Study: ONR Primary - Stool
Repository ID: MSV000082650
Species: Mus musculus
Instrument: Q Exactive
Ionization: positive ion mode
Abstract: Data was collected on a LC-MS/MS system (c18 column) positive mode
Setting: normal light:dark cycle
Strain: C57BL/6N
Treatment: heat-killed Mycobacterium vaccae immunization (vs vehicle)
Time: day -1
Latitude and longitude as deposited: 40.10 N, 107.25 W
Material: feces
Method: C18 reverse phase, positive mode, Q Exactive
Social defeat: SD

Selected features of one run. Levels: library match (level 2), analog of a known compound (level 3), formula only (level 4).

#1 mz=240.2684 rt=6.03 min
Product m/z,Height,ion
240.2688,1000,C16H34N+ (precursor)
145.8821,21,
121.0416,20,
111.1168,28,C8H15+ loss of C8H19N
97.1014,102,C7H13+ loss of C9H21N
83.0858,151,C6H11+ loss of C10H23N
71.0859,39,C5H11+ loss of C11H23N
69.0703,139,C5H9+ loss of C11H25N
57.0705,80,C4H9+ loss of C12H25N
55.0548,109,C4H7+ loss of C12H27N
Composition C16H34N+; not identified further. (p = 1.00)

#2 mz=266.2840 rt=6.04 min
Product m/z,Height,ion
266.2841,1000,C18H36N+ (precursor)
212.2372,15,C14H30N+ loss of C4H6
109.1012,23,C8H13+ loss of C10H23N
97.1011,24,C7H13+ loss of C11H23N
95.0856,163,C7H11+ loss of C11H25N
84.0811,15,C5H10N+ loss of C13H26
83.0859,94,C6H11+ loss of C12H25N
81.0700,113,C6H9+ loss of C12H27N
70.0654,93,C4H8N+ loss of C14H28
69.0702,75,C5H9+ loss of C13H27N
67.0547,100,C5H7+ loss of C13H29N
62.9703,10,
57.0704,23,C4H9+
56.0499,72,C3H6N+
55.0547,70,C4H7+
Composition C18H36N+; not identified further. (p = 1.00)

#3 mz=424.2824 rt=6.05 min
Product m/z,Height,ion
424.2823,151,C20H43NO6P+ (precursor)
406.2718,147,C20H41NO5P+ loss of H2O
350.2461,37,C17H37NO4P+ loss of C3H6O2
270.2788,434,C17H36NO+ loss of C3H7O5P
262.2744,23,
253.2714,47,
252.2687,1000,C17H34N+ loss of C3H9O6P
252.2432,43,
246.9168,22,
215.1814,21,
150.8948,21,
147.1158,23,
121.1009,28,
109.1010,27,
107.0857,22,
98.0963,27,C6H12N+
95.0857,94,C7H11+
93.0701,21,
84.0810,116,C5H10N+
69.0702,31,C5H9+
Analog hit: LPE O-16:1 | [M+H]+ | delta -14.0157 | -CH2. Likely C20H42NO6P, observed as [M+H]+. Reads as one CH2 fewer (demethylated form or lower homolog). The scaffold is a hypothesis.

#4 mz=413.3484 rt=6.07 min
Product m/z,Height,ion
413.3493,1000,C22H45N4O3+ (precursor)
396.3250,43,
354.2988,59,
293.9335,34,
254.2684,35,
175.1186,207,C6H15N4O2+
158.0927,327,C6H12N3O2+
116.0707,138,C5H10NO2+
115.0867,51,C5H11N2O+
112.0870,49,C5H10N3+
71.0860,28,C5H11+
70.0656,139,C4H8N+
56.9197,24,
53.9409,23,
Formula C22H44N4O3, ion [M+H]+. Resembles C16:0 N-Acyl Arginine (CCCCCCCCCCCCCCCC(=O)NC(CCCN=C(N)N)C(=O)O) but not peak for peak; possibly an isomer. Chain isomers are possible.

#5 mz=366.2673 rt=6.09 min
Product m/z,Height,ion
366.2693,171,C18H40NO4S+ (precursor)
348.3257,78,
348.2569,845,C18H38NO3S+ loss of H2O
266.2843,164,C18H36N+ loss of H4O4S
145.1013,31,
124.0064,731,C2H6NO3S+
123.1170,50,C9H15+
123.0440,48,C7H7O2+
111.1170,51,C8H15+
109.1012,176,C8H13+
105.9961,68,C2H4NO2S+
103.1230,44,
98.9921,31,
97.1013,36,
95.0857,217,C7H11+
87.0999,59,
86.0966,1000,C5H12N+
84.0817,38,
83.0858,75,C6H11+
81.0701,154,C6H9+
69.0704,70,C5H9+
67.0547,77,C5H7+
55.0548,38,
Likely formula C18H39NO4S ([M+H]+, ion C18H40NO4S+). (p = 0.94).
Structure candidates for C18H39NO4S [M+H]+, most likely first: 49% 2-amino-3-hydroxy-octadecane-1-sulfonate, CCCCCCCCCCCCCCCC(O)C(N)CS(=O)(=O)O; 51% none of these

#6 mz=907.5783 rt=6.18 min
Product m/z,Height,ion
788.9616,24,
536.1342,26,
454.2959,173,C28H40NO4+
437.2897,21,
436.2808,208,C25H40O6+•
393.2418,28,
314.2785,25,
313.2736,1000,C19H37O3+
282.2804,41,C18H36NO+
258.2815,28,
155.0105,24,
62.0604,228,C2H8NO+
Composition C42H89N2O14P2+; not identified further. (p = 0.97)

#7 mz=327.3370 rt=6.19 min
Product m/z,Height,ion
327.3374,604,C20H43N2O+ (precursor)
311.3133,78,
310.3103,1000,C20H40NO+ loss of NH3
239.2373,22,C16H31O+ loss of C4H12N2
109.1019,21,C8H13+
95.0856,29,C7H11+
89.1077,23,C4H13N2+
83.0858,29,C6H11+
72.0811,586,C4H10N+
71.0859,46,C5H11+
57.0704,72,
Neutral formula C20H42N2O ([M+H]+); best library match palmitoylputrescine, SMILES CCCCCCCCCCCCCCCC(=O)NCCCCN. Branching and double-bond position are not determined by this spectrum.

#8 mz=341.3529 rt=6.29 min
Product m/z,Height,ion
341.3531,793,C21H45N2O+ (precursor)
324.3263,220,C21H42NO+ loss of NH3
239.2371,26,
103.1231,89,C5H15N2+
95.0856,39,
86.0966,1000,C5H12N+
84.0811,56,C5H10N+
71.0860,26,
69.0702,45,C5H9+
57.0704,37,
Likely formula C21H44N2O ([M+H]+, ion C21H45N2O+). (p = 0.99).
Structure candidates for C21H44N2O [M+H]+, most likely first: 11% N-(5-aminopentyl)hexadecanamide, CCCCCCCCCCCCCCCC(=O)NCCCCCN (in silico); 89% none of these

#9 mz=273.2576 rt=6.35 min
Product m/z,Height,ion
273.2575,1000,C20H33+ (precursor)
263.9422,34,
257.3044,38,
231.2126,48,
217.1952,223,C16H25+ loss of C4H8
203.1803,159,C15H23+ loss of C5H10
191.1797,174,C14H23+ loss of C6H10
189.1643,225,C14H21+ loss of C6H12
177.1643,176,C13H21+ loss of C7H12
175.1482,86,C13H19+ loss of C7H14
163.1488,250,C12H19+ loss of C8H14
161.1326,84,C12H17+ loss of C8H16
149.1324,347,C11H17+ loss of C9H16
147.1171,134,C11H15+ loss of C9H18
137.1327,71,C10H17+ loss of C10H16
135.1171,236,C10H15+ loss of C10H18
133.1012,141,C10H13+ loss of C10H20
123.1171,263,C9H15+ loss of C11H18
121.1011,286,C9H13+ loss of C11H20
119.0855,170,C9H11+ loss of C11H22
109.1014,391,C8H13+ loss of C12H20
108.9923,33,
107.0855,231,C8H11+ loss of C12H22
105.0699,43,C8H9+ loss of C12H24
97.1014,46,C7H13+ loss of C13H20
95.0856,512,C7H11+ loss of C13H22
93.0700,154,C7H9+ loss of C13H24
83.0855,82,C6H11+ loss of C14H22
81.0702,330,C6H9+ loss of C14H24
71.0858,34,C5H11+
69.0703,171,C5H9+
67.0547,56,C5H7+
57.0704,28,C4H9+
Composition C20H33+; not identified further. (p = 1.00)

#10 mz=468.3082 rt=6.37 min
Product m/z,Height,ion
394.1261,20,
328.2933,79,
327.2893,1000,C20H39O3+ loss of C2H8NO4P
314.2783,65,
296.2948,77,C19H38NO+ loss of C3H9O6P
155.0105,87,C3H8O5P+
109.1012,29,
97.1013,34,
95.0859,138,C7H11+
85.1014,37,
85.0286,31,
83.0858,32,
81.0701,60,C6H9+
71.0860,76,C5H11+
62.0605,195,C2H8NO+
57.0705,133,C4H9+
Fragments are those of a lysophosphatidylethanolamine. Mass fits LPE 17:0, C22H46NO7P, as [M+H]+.

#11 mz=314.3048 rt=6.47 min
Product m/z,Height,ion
314.3054,1000,C19H40NO2+ (precursor)
297.2973,19,
296.2947,285,C19H38NO+ loss of H2O
284.2946,447,C18H38NO+ loss of CH2O
278.2854,68,C19H36N+ loss of 2 H2O
268.3003,139,C18H38N+ loss of CH2O2
266.2848,16,
254.2836,19,C17H36N+ loss of C2H4O2
121.1008,21,C9H13+ loss of C10H27NO2
109.1014,24,C8H13+
97.1014,29,C7H13+
95.0856,93,C7H11+
93.0697,21,C7H9+
86.0601,24,C4H8NO+
85.1011,20,C6H13+
83.0857,67,C6H11+
83.0495,19,C5H7O+
81.0703,61,C6H9+
71.0859,65,C5H11+
70.0654,13,
69.0701,23,C5H9+
66.0025,12,
60.0449,152,C2H6NO+
57.0704,84,C4H9+
56.0500,72,C3H6N+
55.0548,25,C4H7+
Composition C19H40NO2+; not identified further. (p = 1.00).
Structure candidates for C19H39NO2 [M+H]+, most likely first: 10% 2-amino-1-hydroxynonadecan-3-one, CCCCCCCCCCCCCCCCC(=O)C(N)CO; 90% none of these

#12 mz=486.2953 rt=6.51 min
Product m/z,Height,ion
486.2940,172,C23H46NNaO6P+ (precursor)
444.2547,44,
443.3153,34,
443.2536,1000,C21H41NaO6P+ loss of C2H5N
425.2432,123,C21H39NaO5P+ loss of C2H7NO
224.9804,21,
195.0034,48,C3H9NaO6P+
176.9924,441,C3H7NaO5P+
145.9978,44,C2H6NNaO3P+
120.9664,87,
Lipid LPE O-18:2 (C23H46NO6P, [M+Na]+); chains and positions are not fixed. (p = 0.90)

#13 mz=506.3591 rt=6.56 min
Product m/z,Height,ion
506.3596,544,C26H53NO6P+ (precursor)
418.3097,33,
406.0008,20,
390.0016,23,
240.0989,141,C8H19NO5P+
184.0736,397,C5H15NO4P+
181.0259,169,C5H10O5P+
138.1572,22,
124.9999,282,C2H6O4P+
104.1070,1000,C5H14NO+
95.0856,21,
86.0965,623,C5H12N+
71.0731,31,
60.0813,85,C3H10N+
Likely formula C26H52NO6P ([M+H]+, ion C26H53NO6P+). (p = 0.94)

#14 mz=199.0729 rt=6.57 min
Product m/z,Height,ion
157.1016,84,
143.0859,65,
143.0110,68,C7H4NaO2+ loss of C4H8
101.0963,376,
100.0757,148,
98.9843,369,
91.0546,120,C7H7+ loss of C4H5NaO2
83.0857,299,
80.9100,54,
76.0008,50,
74.0968,662,
57.0704,1000,C4H9+ loss of C7H3NaO2
55.0547,592,C4H7+ loss of C7H5NaO2
Composition C11H12NaO2+; not identified further. This ion alone may not settle the call. (p = 0.96)

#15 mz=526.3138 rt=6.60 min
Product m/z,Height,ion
342.3089,104,
341.3050,1000,C21H41O3+ loss of C3H8NO6P
111.1168,24,
109.1011,33,
97.1011,32,
95.0858,118,C7H11+
88.0394,34,
85.1014,98,C6H13+
83.0855,25,
81.0700,85,C6H9+
71.0859,184,C5H11+
69.0702,30,
57.0704,176,C4H9+
57.0340,36,
Composition C24H49NO9P+; not identified further. (p = 1.00)

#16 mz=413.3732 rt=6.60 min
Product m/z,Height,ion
413.3731,301,C24H49N2O3+ (precursor)
324.3244,92,
177.0912,316,
147.1130,113,C6H15N2O2+
137.0600,167,
134.1637,81,
130.0862,302,C6H12NO2+
129.1020,746,C6H13N2O+
109.1012,106,C8H13+
95.0859,93,C7H11+
84.0810,1000,C5H10N+
81.0471,75,
75.0105,75,
Formula C24H48N2O3, ion [M+H]+. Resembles Lys-C18:0 (CCCCCCCCCCCCCCCCCC(=O)NC(CCCCN)C(=O)O) but not peak for peak; possibly an isomer. Chain, branch and double-bond positions are not determined.

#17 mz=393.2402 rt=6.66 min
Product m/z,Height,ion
375.3248,29,
239.2372,34,
155.0106,1000,C3H8O5P+
123.1169,67,C9H15+
123.0442,368,C7H7O2+
109.1013,119,C8H13+
98.9843,289,H4O4P+
97.1012,22,
95.0856,206,C7H11+
85.1014,115,C6H13+
83.0857,71,C6H11+
81.0701,154,C6H9+
71.0858,204,C5H11+
69.0703,99,C5H9+
67.0547,68,C5H7+
57.0704,265,C4H9+
Composition C19H38O6P+; not identified further. (p = 1.00).
Structure candidates for C19H37O6P [M+H]+, most likely first: 30% CPA(16:0/0:0), CCCCCCCCCCCCCCCC(=O)OCC1COP(=O)(O)O1; 70% none of these

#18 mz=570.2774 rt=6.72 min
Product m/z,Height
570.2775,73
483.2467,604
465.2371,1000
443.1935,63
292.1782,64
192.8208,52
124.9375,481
No annotation.
